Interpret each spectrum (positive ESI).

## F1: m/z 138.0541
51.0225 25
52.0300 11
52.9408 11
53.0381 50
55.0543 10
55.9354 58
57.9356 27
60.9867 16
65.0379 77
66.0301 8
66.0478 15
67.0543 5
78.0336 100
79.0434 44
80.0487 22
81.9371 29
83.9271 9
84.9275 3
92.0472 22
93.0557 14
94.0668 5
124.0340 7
Composition C7H8NO2+; not identified further. Likely class: Pyridines and derivatives. Eluted at 9 s.
Assigned peaks: 51.0225 C4H3+; 53.0381 C4H5+; 55.0543 C4H7+; 65.0379 C5H5+; 67.0543 C5H7+; 78.0336 C5H4N+; 80.0487 C5H6N+

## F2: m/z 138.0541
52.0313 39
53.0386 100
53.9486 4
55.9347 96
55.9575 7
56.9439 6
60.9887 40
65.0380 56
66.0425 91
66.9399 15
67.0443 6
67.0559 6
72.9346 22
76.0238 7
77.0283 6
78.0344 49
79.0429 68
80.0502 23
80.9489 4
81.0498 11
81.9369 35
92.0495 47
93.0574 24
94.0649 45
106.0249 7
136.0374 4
Composition C7H8NO2+; not identified further. Eluted at 9 s.
Assigned peaks: 53.0386 C4H5+; 65.0380 C5H5+; 78.0344 C5H4N+; 80.0502 C5H6N+; 92.0495 C6H6N+; 94.0649 C6H8N+

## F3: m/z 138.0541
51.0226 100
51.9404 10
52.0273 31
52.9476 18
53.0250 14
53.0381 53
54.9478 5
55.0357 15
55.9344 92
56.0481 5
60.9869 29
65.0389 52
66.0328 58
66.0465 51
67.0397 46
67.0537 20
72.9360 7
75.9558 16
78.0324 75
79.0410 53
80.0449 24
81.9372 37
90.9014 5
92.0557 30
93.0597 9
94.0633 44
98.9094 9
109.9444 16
Composition C7H8NO2+; not identified further. Likely class: Pyridines and derivatives. Eluted at 10 s.
Assigned peaks: 51.0226 C4H3+; 53.0381 C4H5+; 56.0481 C3H6N+; 65.0389 C5H5+; 66.0328 C4H4N+; 67.0537 C5H7+; 78.0324 C5H4N+

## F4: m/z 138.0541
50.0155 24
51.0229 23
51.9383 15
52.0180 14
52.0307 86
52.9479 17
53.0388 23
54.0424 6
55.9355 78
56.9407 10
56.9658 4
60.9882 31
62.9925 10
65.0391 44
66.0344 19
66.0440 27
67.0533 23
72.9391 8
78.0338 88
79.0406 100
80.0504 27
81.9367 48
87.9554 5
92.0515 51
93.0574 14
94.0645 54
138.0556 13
Composition C7H8NO2+; not identified further. Likely class: Pyridines and derivatives. Eluted at 13 s.
Assigned peaks: 51.0229 C4H3+; 52.0180 C3H2N+; 53.0388 C4H5+; 65.0391 C5H5+; 66.0344 C4H4N+; 67.0533 C5H7+; 78.0338 C5H4N+; 80.0504 C5H6N+; 94.0645 C6H8N+; 138.0556 C7H8NO2+ precursor

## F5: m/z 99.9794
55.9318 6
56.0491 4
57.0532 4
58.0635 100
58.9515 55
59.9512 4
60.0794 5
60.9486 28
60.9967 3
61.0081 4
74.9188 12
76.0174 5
No confident match or formula. Eluted at 17 s.

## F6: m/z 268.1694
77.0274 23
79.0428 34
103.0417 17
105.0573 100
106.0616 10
Ion formula probably C18H22NO+. Eluted at 96 s.

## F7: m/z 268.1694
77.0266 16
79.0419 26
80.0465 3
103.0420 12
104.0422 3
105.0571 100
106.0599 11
Ion formula probably C18H22NO+. Eluted at 96 s.

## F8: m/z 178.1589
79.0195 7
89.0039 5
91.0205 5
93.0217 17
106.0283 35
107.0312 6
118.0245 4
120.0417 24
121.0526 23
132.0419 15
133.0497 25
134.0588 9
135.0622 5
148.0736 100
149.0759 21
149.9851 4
No confident match or formula. Eluted at 147 s.

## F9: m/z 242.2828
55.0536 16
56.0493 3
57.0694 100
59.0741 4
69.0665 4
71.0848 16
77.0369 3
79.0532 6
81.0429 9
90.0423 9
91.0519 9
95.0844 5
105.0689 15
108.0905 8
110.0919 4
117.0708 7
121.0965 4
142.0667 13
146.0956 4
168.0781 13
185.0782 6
Composition C16H36N+; not identified further. Likely class: Organonitrogen compounds. Eluted at 201 s.
Assigned peaks: 55.0536 C4H7+; 57.0694 C4H9+; 71.0848 C5H11+

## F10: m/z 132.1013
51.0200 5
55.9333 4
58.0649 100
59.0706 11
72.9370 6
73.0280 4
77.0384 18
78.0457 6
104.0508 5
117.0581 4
Composition C6H14NO2+; not identified further. Likely class: Carboxylic acids and derivatives. Eluted at 217 s.
Assigned peaks: 58.0649 C3H8N+

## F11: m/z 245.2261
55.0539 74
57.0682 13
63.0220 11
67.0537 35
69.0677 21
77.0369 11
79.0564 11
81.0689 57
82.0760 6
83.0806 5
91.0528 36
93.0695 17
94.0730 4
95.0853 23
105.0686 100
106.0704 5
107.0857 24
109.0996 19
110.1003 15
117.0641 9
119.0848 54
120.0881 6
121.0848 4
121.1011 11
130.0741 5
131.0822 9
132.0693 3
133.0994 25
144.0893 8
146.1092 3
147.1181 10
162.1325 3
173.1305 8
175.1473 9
Composition C18H29+; not identified further. Eluted at 221 s.
Assigned peaks: 55.0539 C4H7+; 63.0220 C5H3+; 67.0537 C5H7+; 81.0689 C6H9+; 91.0528 C7H7+; 93.0695 C7H9+; 95.0853 C7H11+; 105.0686 C8H9+; 107.0857 C8H11+; 109.0996 C8H13+; 119.0848 C9H11+; 121.1011 C9H13+; 147.1181 C11H15+; 175.1473 C13H19+

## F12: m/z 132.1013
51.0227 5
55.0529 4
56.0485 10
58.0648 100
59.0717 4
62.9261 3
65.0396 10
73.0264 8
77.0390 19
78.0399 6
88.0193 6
Composition C6H14NO2+; not identified further. Eluted at 225 s.
Structure candidates, most likely first: Beta-alanine betaine, C[N+](C)(C)CCC(=O)[O-] as [M]+ 0.26; Alanine betaine, CC(C(=O)[O-])[N+](C)(C)C as [M+H]+ 0.06; (3-hydroxy-2-oxopropyl)-trimethylazanium, C[N+](C)(C)CC(=O)CO as [M]+ 0.06; (2-methoxy-2-oxoethyl)-trimethylazanium, COC(=O)C[N+](C)(C)C as [M]+ 0.04; none of these 0.58
Assigned peaks: 51.0227 C4H3+; 56.0485 C3H6N+; 58.0648 C3H8N+; 65.0396 C5H5+

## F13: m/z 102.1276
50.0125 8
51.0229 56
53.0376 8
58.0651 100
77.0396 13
Ion C6H16N+, likely [M+H]+ of C6H15N; structure open. Likely class: Organonitrogen compounds. Eluted at 226 s.
Structure candidates for C6H15N [M+H]+, most likely first: Triethylamine, CCN(CC)CC 0.30; 1,3-Dimethylbutylamine, CC(C)CC(C)N 0.11; N,N-dimethylbutylamine, CCCCN(C)C 0.08; none of these 0.51
Assigned peaks: 58.0651 C3H8N+

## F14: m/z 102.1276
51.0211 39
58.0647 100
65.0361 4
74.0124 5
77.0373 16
Ion C6H16N+, likely [M+H]+ of C6H15N; structure open. Eluted at 239 s.
Structure candidates for C6H15N [M+H]+, most likely first: Triethylamine, CCN(CC)CC 0.38; Dipropylamine, CCCNCCC 0.10; 1,3-Dimethylbutylamine, CC(C)CC(C)N 0.10; N,N-dimethylbutylamine, CCCCN(C)C 0.08; none of these 0.34
Assigned peaks: 58.0647 C3H8N+

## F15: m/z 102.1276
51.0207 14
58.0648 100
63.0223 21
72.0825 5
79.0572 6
Ion C6H16N+, likely [M+H]+ of C6H15N; structure open. Likely class: Organonitrogen compounds. Eluted at 240 s.
Structure candidates for C6H15N [M+H]+, most likely first: Triethylamine, CCN(CC)CC 0.38; Dipropylamine, CCCNCCC 0.09; N,N-dimethylbutylamine, CCCCN(C)C 0.07; hexylamine, CCCCCCN 0.07; none of these 0.39
Assigned peaks: 58.0648 C3H8N+

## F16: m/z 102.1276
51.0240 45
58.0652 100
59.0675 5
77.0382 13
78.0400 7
Ion C6H16N+, likely [M+H]+ of C6H15N; structure open. Likely class: Organonitrogen compounds. Eluted at 243 s.
Structure candidates for C6H15N [M+H]+, most likely first: Triethylamine, CCN(CC)CC 0.38; Dipropylamine, CCCNCCC 0.10; 1,3-Dimethylbutylamine, CC(C)CC(C)N 0.09; N,N-dimethylbutylamine, CCCCN(C)C 0.08; none of these 0.35
Assigned peaks: 58.0652 C3H8N+

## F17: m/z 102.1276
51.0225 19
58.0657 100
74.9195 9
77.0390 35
Ion C6H16N+, likely [M+H]+ of C6H15N; structure open. Likely class: Organonitrogen compounds. Eluted at 254 s.
Structure candidates, most likely first: Triethylamine, CCN(CC)CC as [M+H]+ 0.40; trimethyl(propyl)azanium, CCC[N+](C)(C)C as [M]+ 0.22; N,N-dimethylbutylamine, CCCCN(C)C as [M+H]+ 0.05; diethyl(dimethyl)azanium, CC[N+](C)(C)CC as [M]+ 0.04; none of these 0.29
Assigned peaks: 58.0657 C3H8N+

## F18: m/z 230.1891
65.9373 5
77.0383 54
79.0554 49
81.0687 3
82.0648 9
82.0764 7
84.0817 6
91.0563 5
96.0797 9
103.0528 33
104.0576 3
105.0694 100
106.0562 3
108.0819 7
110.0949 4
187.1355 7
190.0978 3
Composition C16H24N+; not identified further. Eluted at 262 s.
Assigned peaks: 77.0383 C6H5+; 79.0554 C6H7+; 82.0648 C5H8N+; 84.0817 C5H10N+; 96.0797 C6H10N+; 103.0528 C8H7+; 105.0694 C8H9+; 108.0819 C7H10N+

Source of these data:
Study organism: Marine sponges, algae and tunicates
Study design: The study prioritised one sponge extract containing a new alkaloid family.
This injection: method: UPLC-QTOF MS/MS, Agilent 6545; extract: n-BuOH partition of EtOH extract; material: marine sponge n-BuOH extract
Study: Marine Specimens Lab
Repository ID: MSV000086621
